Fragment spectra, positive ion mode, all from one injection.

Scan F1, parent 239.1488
89.0592 1.000 C4H9O2+ (C6H14O4 lost) / 107.0698 0.072 C4H11O3+ (C6H12O3 lost) / 130.0858 0.027 / 133.0854 0.679 C6H13O3+ (C4H10O3 lost) / 151.0960 0.072 C6H15O4+ (C4H8O2 lost) / 177.1115 0.070 C8H17O4+ (C2H6O2 lost) / 195.1222 0.050 C8H19O5+ (C2H4O lost) / 239.1496 0.106 C10H23O6+ (precursor)
Annotation: Ion formula C10H23O6+; adduct and structure open. Possibly formed in the source. Retention time: 128 s.

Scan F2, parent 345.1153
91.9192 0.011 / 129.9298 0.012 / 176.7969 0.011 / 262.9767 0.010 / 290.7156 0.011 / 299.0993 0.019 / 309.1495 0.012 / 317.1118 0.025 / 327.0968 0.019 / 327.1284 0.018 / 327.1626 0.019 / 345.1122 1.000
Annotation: Not annotated. Retention time: 104 s.

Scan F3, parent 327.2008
87.0436 0.028 / 89.0592 1.000 C4H9O2+ / 90.0624 0.036 / 107.0697 0.066 C4H11O3+ / 130.0857 0.024 / 133.0854 0.864 C6H13O3+ (C8H18O5 lost) / 134.0887 0.042 / 151.0959 0.022 / 177.1116 0.144 C8H17O4+ (C6H14O4 lost) / 239.1485 0.021 / 283.1743 0.024 / 327.2000 0.044 C14H31O8+ (precursor)
Annotation: Ion formula C14H31O8+; adduct and structure open. Retention time: 177 s.

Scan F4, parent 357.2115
87.0436 0.049 C4H7O2+ / 89.0592 0.704 C4H9O2+ / 101.0592 0.182 C5H9O2+ / 107.0696 0.068 C4H11O3+ / 119.0698 0.024 / 133.0854 1.000 C6H13O3+ / 145.0853 0.159 C7H13O3+ / 151.0959 0.118 C6H15O4+ / 163.0958 0.026 / 177.1118 0.060 C8H17O4+ (C7H16O5 lost) / 189.1119 0.031 / 195.1223 0.054 C8H19O5+ (C7H14O4 lost) / 207.1222 0.023 / 313.1874 0.020 / 321.2360 0.048 / 339.2462 0.092 / 357.2110 0.067 C15H33O9+ (precursor)
Annotation: Ion formula C15H33O9+; adduct and structure open. Likely class: Glycerolipids. Retention time: 165 s.

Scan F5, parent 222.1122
148.0750 0.007 / 150.0910 0.006 / 162.0537 0.011 / 162.0909 0.010 / 176.0703 0.012 C10H10NO2+ (C2H6O lost) / 176.1061 0.036 C11H14NO+ (CH2O2 lost) / 178.0851 0.010 / 180.0655 0.007 / 190.0852 0.013 C11H12NO2+ (CH4O lost) / 190.1216 0.007 / 194.0808 0.023 C10H12NO3+ (C2H4 lost) / 194.1158 0.017 C11H16NO2+ (CO lost) / 204.0642 0.021 / 204.1009 0.292 C12H14NO2+ (H2O lost) / 204.1362 0.014 / 222.1112 1.000 C12H16NO3+ (precursor)
Annotation: Likely formula C12H15NO3 ([M+H]+, ion C12H16NO3+). Retention time: 168 s.

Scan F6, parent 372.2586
89.0592 0.669 C4H9O2+ / 90.0625 0.025 / 107.0697 0.052 C4H11O3+ / 133.0854 1.000 C6H13O3+ / 134.0886 0.057 / 151.0959 0.023 / 177.1115 0.275 C8H17O4+ (C8H21NO4 lost) / 195.1221 0.025 / 221.1376 0.035 / 239.1483 0.065 C10H23O6+ (C6H15NO2 lost) / 283.1741 0.067 C12H27O7+ (C4H11NO lost) / 327.2002 0.362 C14H31O8+ (C2H7N lost) / 328.2037 0.049
Annotation: Likely formula C16H34O8 ([M+NH4]+, ion C16H38NO8+). Likely class: Organooxygen compounds. Retention time: 177 s.
Chance of each structure for C16H34O8 [M+NH4]+: CCOCCOCCOCCOCCOCCOCCOCCO (0.30); something else (0.70)

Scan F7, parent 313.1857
57.0331 0.119 C3H5O+ / 87.0436 0.044 C4H7O2+ / 89.0592 0.857 C4H9O2+ / 99.0433 0.026 / 101.0592 1.000 C5H9O2+ / 107.0697 0.135 C4H11O3+ / 119.0697 0.063 C5H11O3+ (C8H18O5 lost) / 133.0854 0.590 C6H13O3+ (C7H16O5 lost) / 145.0854 0.506 C7H13O3+ (C6H16O5 lost) / 151.0960 0.193 C6H15O4+ (C7H14O4 lost) / 163.0959 0.154 C7H15O4+ (C6H14O4 lost) / 177.1118 0.034 / 195.1221 0.075 C8H19O5+ (C5H10O3 lost) / 207.1221 0.109 C9H19O5+ (C4H10O3 lost) / 225.1347 0.026 / 269.1592 0.030 / 295.1292 0.034 / 313.1826 0.226 C13H29O8+ (precursor)
Annotation: Likely formula C13H28O8 ([M+H]+, ion C13H29O8+). Likely class: Glycerolipids. Retention time: 140 s.
Chance of each structure for C13H28O8 [M+H]+: OCCOCCOCCOCC(O)COCCOCCO (in silico) (0.13); OCCOCCOCCOCC(CO)OCCOCCO (0.08); OCCOCCOCC(COCCO)OCCOCCO (0.04); pentaerythritol ethoxylate (3/4 EO/OH), OCCOCC(COCCO)(COCCO)COCCO (0.03); something else (0.72)

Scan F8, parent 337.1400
70.0647 0.032 C4H8N+ / 120.0800 0.009 C8H10N+ / 168.0649 0.006 C8H10NO3+ (C8H11NO3 lost) / 184.0958 0.007 C9H14NO3+ (C7H7NO3 lost) / 185.0262 0.010 / 203.0363 0.007 / 217.1326 0.009 C13H17N2O+ (C3H4O5 lost) / 222.1109 0.007 C12H16NO3+ (C4H5NO3 lost) / 231.1015 0.006 / 232.0962 0.006 C13H14NO3+ (C3H7NO3 lost) / 240.1213 0.015 C12H18NO4+ (C4H3NO2 lost) / 245.1271 0.006 C14H17N2O2+ (C2H4O4 lost) / 247.1431 0.006 C14H19N2O2+ (C2H2O4 lost) / 250.1061 0.007 C13H16NO4+ (C3H5NO2 lost) / 261.1217 0.013 C14H17N2O3+ (C2H4O3 lost) / 263.1012 0.007 C13H15N2O4+ (C3H6O2 lost) / 263.1363 0.006 / 273.1229 0.006 C15H17N2O3+ (CH2O2 + H2O lost) / 274.1061 0.007 C15H16NO4+ (CH5NO2 lost) / 275.1386 0.018 C15H19N2O3+ (CH2O3 lost) / 277.1164 0.016 C14H17N2O4+ (C2H4O2 lost) / 287.1008 0.007 C15H15N2O4+ (CH6O2 lost) / 291.0969 0.009 C14H15N2O5+ (C2H6O lost) / 291.1324 0.024 C15H19N2O4+ (CH2O2 lost) / 292.1176 0.013 / 293.1478 0.021 C15H21N2O4+ (CO2 lost) / 301.0777 0.006 / 301.1160 0.018 C16H17N2O4+ (2 H2O lost) / 302.1012 0.006 C16H16NO5+ (H2O + NH3 lost) / 305.1126 0.064 C15H17N2O5+ (CH4O lost) / 309.1429 0.006 C15H21N2O5+ (CO lost) / 319.0902 0.024 / 319.1276 0.120 C16H19N2O5+ (H2O lost) / 319.1642 0.030 / 320.1114 0.022 C16H18NO6+ (NH3 lost) / 337.1377 1.000 C16H21N2O6+ (precursor)
Annotation: Ion formula C16H21N2O6+; adduct and structure open. Retention time: 149 s.

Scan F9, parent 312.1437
74.0231 0.047 C2H4NO2+ / 88.0387 0.041 C3H6NO2+ / 95.0849 0.043 C7H11+ / 126.0543 0.047 C6H8NO2+ (C9H14O4 lost) / 141.0904 0.021 C8H13O2+ (piece *C(C)=CC=CC(C)C(=O)O) / 152.0699 0.028 C8H10NO2+ (C7H12O4 lost) / 161.0954 0.090 C11H13O+ (C4H9NO5 lost) / 165.0902 0.020 / 172.0597 0.023 C7H10NO4+ (piece *C1CNC(C(=O)O)C1CC(=O)O) / 175.1110 0.050 C12H15O+ (C3H7NO5 lost) / 191.1059 0.044 C12H15O2+ (C3H7NO4 lost) / 193.1215 0.161 C12H17O2+ (C3H5NO4 lost) / 198.0752 0.042 C9H12NO4+ (C6H10O2 lost) / 202.1218 0.048 C13H16NO+ (C2H6O5 lost) / 203.1059 0.074 C13H15O2+ (C2H7NO4 lost) / 220.1323 0.119 C13H18NO2+ (C2H4O4 lost) / 230.1166 0.041 C14H16NO2+ (CH6O4 lost) / 248.1271 0.213 C14H18NO3+ (CH2O2 + H2O lost) / 266.1375 1.000 C14H20NO4+ (CH2O2 lost) / 276.1219 0.026 / 294.0966 0.025 / 294.1325 0.108 C15H20NO5+ (H2O lost) / 312.1427 0.750 C15H22NO6+ (precursor)
Annotation: C15H21NO6, seen as [M+H]+. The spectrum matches 3-Pyrrolidineacetic acid, 2-carboxy-4-[(1Z,3E,5R)-5-carboxy-1-methyl-1,3-hexadien-1-yl]-, (2S,3S,4S)-, CC(=CC=CC(C)C(=O)O)C1CNC(C(=O)O)C1CC(=O)O (MSI level 2). Stereochemistry is not determined. Compound class: Organic acids and derivatives > Carboxylic acids and derivatives. Retention time: 170 s.

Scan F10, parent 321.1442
103.0384 0.009 / 120.0802 0.014 C8H10N+ / 178.1095 0.027 C10H14N2O+• / 222.1118 0.027 C12H16NO3+ (C4H5NO2 lost) / 245.1280 0.015 C14H17N2O2+ (C2H4O3 lost) / 250.1061 0.006 / 257.1168 0.006 / 261.1241 0.012 / 271.1068 0.136 C15H15N2O3+ (CH6O2 lost) / 275.0947 0.008 / 275.1393 0.014 / 276.1230 0.006 / 277.1536 0.091 C15H21N2O3+ (CO2 lost) / 285.1242 0.009 / 289.1171 0.053 C15H17N2O4+ (CH4O lost) / 293.1159 0.006 / 293.1494 0.006 / 303.0991 0.017 / 303.1328 0.267 C16H19N2O4+ (H2O lost) / 304.1169 0.013 C16H18NO5+ (NH3 lost) / 321.1433 1.000 C16H21N2O5+ (precursor)
Annotation: Ion formula C16H21N2O5+; adduct and structure open. Retention time: 172 s.

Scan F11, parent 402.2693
57.0336 0.023 / 86.0960 0.027 / 87.0436 0.071 C4H7O2+ / 89.0592 0.731 C4H9O2+ / 99.0434 0.026 / 101.0592 0.285 C5H9O2+ / 103.0384 0.066 C4H7O3+ / 107.0697 0.090 C4H11O3+ / 119.0697 0.033 / 130.0860 0.026 / 131.0699 0.031 / 133.0854 1.000 C6H13O3+ / 145.0855 0.400 C7H13O3+ / 151.0959 0.181 C6H15O4+ / 159.0647 0.037 / 163.0960 0.081 C7H15O4+ / 177.1116 0.222 C8H17O4+ / 189.1116 0.070 C9H17O4+ / 190.1076 0.057 / 195.1222 0.290 C8H19O5+ / 207.1222 0.100 C9H19O5+ (C8H21NO4 lost) / 239.1488 0.042 / 251.1481 0.067 / 269.1586 0.031 / 295.1744 0.027 / 313.1848 0.052 C13H29O8+ (C4H11NO lost) / 339.1067 0.022 / 342.1165 0.051 / 356.1169 0.023 / 356.1583 0.023 / 357.2104 0.403 C15H33O9+ (C2H7N lost) / 358.1719 0.034 / 358.2107 0.022 / 384.1126 0.030 / 384.1532 0.082 / 384.1928 0.021
Annotation: Likely formula C17H36O9 ([M+NH4]+, ion C17H40NO9+). Retention time: 163 s.

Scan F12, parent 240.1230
103.0384 0.088 C4H7O3+ (C8H11NO lost) / 120.0802 1.000 C8H10N+ (C4H8O4 lost) / 166.0854 0.029 / 222.0748 0.021 / 222.1108 0.049 C12H16NO3+ (H2O lost)
Annotation: Likely formula C12H17NO4 ([M+H]+, ion C12H18NO4+). Retention time: 106 s.
Chance of each structure for C12H17NO4 [M+H]+: 2,3-dihydroxypropyl (2S)-2-amino-3-phenylpropanoate, NC(Cc1ccccc1)C(=O)OCC(O)CO (0.42); NC(Cc1ccccc1)C(=O)OC(CO)CO (in silico) (0.04); something else (0.54)

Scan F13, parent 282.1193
149.0959 0.054 / 151.0754 0.081 / 162.0768 1.000 C7H8N5+ (C4H8O4 lost) / 176.9735 0.032 / 178.0856 0.060 / 190.0720 0.149 C8H8N5O+ (C3H8O3 lost) / 191.1067 0.081 / 192.1386 0.045 / 194.0803 0.034 / 194.1187 0.056 / 204.0664 0.033 / 208.0818 0.351 C8H10N5O2+ (C3H6O2 lost) / 209.1167 0.051 / 222.0754 0.038 / 222.1133 0.111 / 224.0917 0.188 / 236.0920 0.076 / 236.1267 0.553 / 240.1226 0.046 / 250.1092 0.060 / 264.0855 0.090 / 264.1093 0.253
Annotation: Ion formula C11H16N5O4+; adduct and structure open. Retention time: 91 s.

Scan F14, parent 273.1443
70.0647 0.708 C4H8N+ / 116.0700 0.033 / 144.0650 0.122 C6H10NO3+ (C6H11NO2 lost) / 158.0809 0.026 / 176.0912 1.000 C7H14NO4+ (C5H7NO lost) / 213.1234 0.053 / 227.1061 0.020 / 229.1333 0.022 / 231.1331 0.079 C10H19N2O4+ (C2H2O lost) / 241.1171 0.043 C11H17N2O4+ (CH4O lost) / 255.0760 0.027 / 255.1483 0.022 / 273.1422 0.386 C12H21N2O5+ (precursor)
Annotation: Likely formula C12H20N2O5 ([M+H]+, ion C12H21N2O5+). Likely class: Carboxylic acids and derivatives. Retention time: 120 s.
Chance of each structure for C12H20N2O5 [M+H]+: COC(=O)CCC(NC(=O)C1CCCN1)C(=O)OC (in silico) (0.19); 2-[[(2S)-pyrrolidine-2-carbonyl]amino]heptanedioic acid, O=C(O)CCCCC(NC(=O)C1CCCN1)C(=O)O (0.04); something else (0.77)

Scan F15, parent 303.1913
70.0647 0.378 C4H8N+ / 86.0958 0.117 C5H12N+ / 103.0386 0.029 / 183.1485 0.145 C10H19N2O+ (C4H8O4 lost) / 190.1067 1.000 C8H16NO4+ (C6H11NO lost) / 206.1379 0.147 C9H20NO4+ (C5H7NO lost) / 211.1437 0.063 C11H19N2O2+ (C3H8O3 lost) / 216.1221 0.036 / 257.0802 0.023 / 257.1172 0.026 / 258.1137 0.021 / 285.0521 0.024 / 285.0857 0.054 / 285.1247 0.055 / 285.1809 0.145
Annotation: Likely formula C14H26N2O5 ([M+H]+, ion C14H27N2O5+). Likely class: Carboxylic acids and derivatives. Retention time: 130 s.

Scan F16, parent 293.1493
128.0700 0.005 / 130.0856 0.116 C6H12NO2+ (C9H9NO2 lost) / 136.0750 0.044 C8H10NO+ (C7H11NO3 lost) / 146.0809 0.011 C6H12NO3+ (C9H9NO lost) / 147.0432 0.007 / 161.1063 0.006 / 204.1008 0.005 / 208.1193 0.005 / 229.0848 0.006 / 231.1122 0.007 / 231.1479 0.007 / 233.0908 0.008 / 233.1307 0.010 / 234.1106 0.005 / 243.1115 0.009 C14H15N2O2+ (CH6O2 lost) / 247.1060 0.013 C13H15N2O3+ (C2H6O lost) / 247.1425 0.007 / 248.0894 0.008 / 248.1275 0.009 C14H18NO3+ (CH3NO lost) / 249.1253 0.009 / 249.1588 0.013 C14H21N2O2+ (CO2 lost) / 251.1046 0.009 / 261.0858 0.007 / 261.1221 0.039 C14H17N2O3+ (CH4O lost) / 265.1229 0.008 / 265.1539 0.006 / 275.1017 0.038 / 275.1374 0.213 C15H19N2O3+ (H2O lost) / 276.0864 0.005 / 276.1202 0.014 / 293.1484 1.000 C15H21N2O4+ (precursor)
Annotation: Ion formula probably C15H21N2O4+. Retention time: 168 s.

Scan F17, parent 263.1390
70.0647 0.119 C4H8N+ (C10H11NO3 lost) / 144.0809 0.008 C10H10N+ (C4H9NO3 lost) / 158.0960 0.052 C11H12N+ (C3H7NO3 lost) / 166.0863 0.006 / 176.1063 0.010 C11H14NO+ (C3H5NO2 lost) / 185.1073 0.008 C12H13N2+ (C2H6O3 lost) / 201.1021 0.008 C12H13N2O+ (C2H6O2 lost) / 203.1192 0.005 / 213.1014 0.040 C13H13N2O+ (CH6O2 lost) / 216.1013 0.060 C13H14NO2+ (CH5NO lost) / 217.0855 0.006 / 217.0986 0.005 / 217.1334 0.008 C13H17N2O+ (CH2O2 lost) / 218.1170 0.005 / 219.1124 0.010 C12H15N2O2+ (C2H4O lost) / 219.1492 0.007 / 231.0777 0.005 / 231.1122 0.110 C13H15N2O2+ (CH4O lost) / 235.1094 0.010 / 235.1444 0.006 / 245.0548 0.005 / 245.0944 0.036 / 245.1278 0.166 C14H17N2O2+ (H2O lost) / 246.0755 0.007 / 246.1118 0.006 / 246.1473 0.009 / 263.1383 1.000 C14H19N2O3+ (precursor)
Annotation: Ion formula C14H19N2O3+; adduct and structure open. Retention time: 146 s.

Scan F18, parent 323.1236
111.1457 0.012 / 117.1513 0.010 / 119.1194 0.012 / 120.0807 0.009 C8H10N+ / 140.0686 0.011 / 155.8888 0.012 / 233.1286 0.017 / 243.1378 0.028 / 249.0898 0.013 / 254.0803 0.013 / 259.1066 0.023 C14H15N2O3+ (CH2O2 + H2O lost) / 261.1229 0.027 C14H17N2O3+ (CH2O3 lost) / 261.1474 0.072 / 263.1011 0.035 C13H15N2O4+ (C2H4O2 lost) / 265.9921 0.011 / 277.0806 0.021 C13H13N2O5+ (C2H6O lost) / 277.1172 0.075 C14H17N2O4+ (CH2O2 lost) / 279.1333 0.025 C14H19N2O4+ (CO2 lost) / 287.1007 0.032 C15H15N2O4+ (2 H2O lost) / 291.0947 0.037 / 291.1610 0.016 / 302.1677 0.011 / 305.0778 0.030 / 305.1115 0.207 C15H17N2O5+ (H2O lost) / 305.1477 0.040 / 306.0946 0.022 / 323.1223 1.000 C15H19N2O6+ (precursor)
Annotation: Ion formula C15H19N2O6+; adduct and structure open. Retention time: 90 s.

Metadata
Source given for the study: environmental samples
Mass spectrometer: LTQ Orbitrap Elite
Run details: material: seawater or river water; extract: PPL solid-phase extraction; latitude and longitude as deposited: 32.58 N, 117.14 W; method: LC-MS/MS positive mode, LTQ Orbitrap Elite; setting: pier ocean water; site: Imperial Beach
Dataset: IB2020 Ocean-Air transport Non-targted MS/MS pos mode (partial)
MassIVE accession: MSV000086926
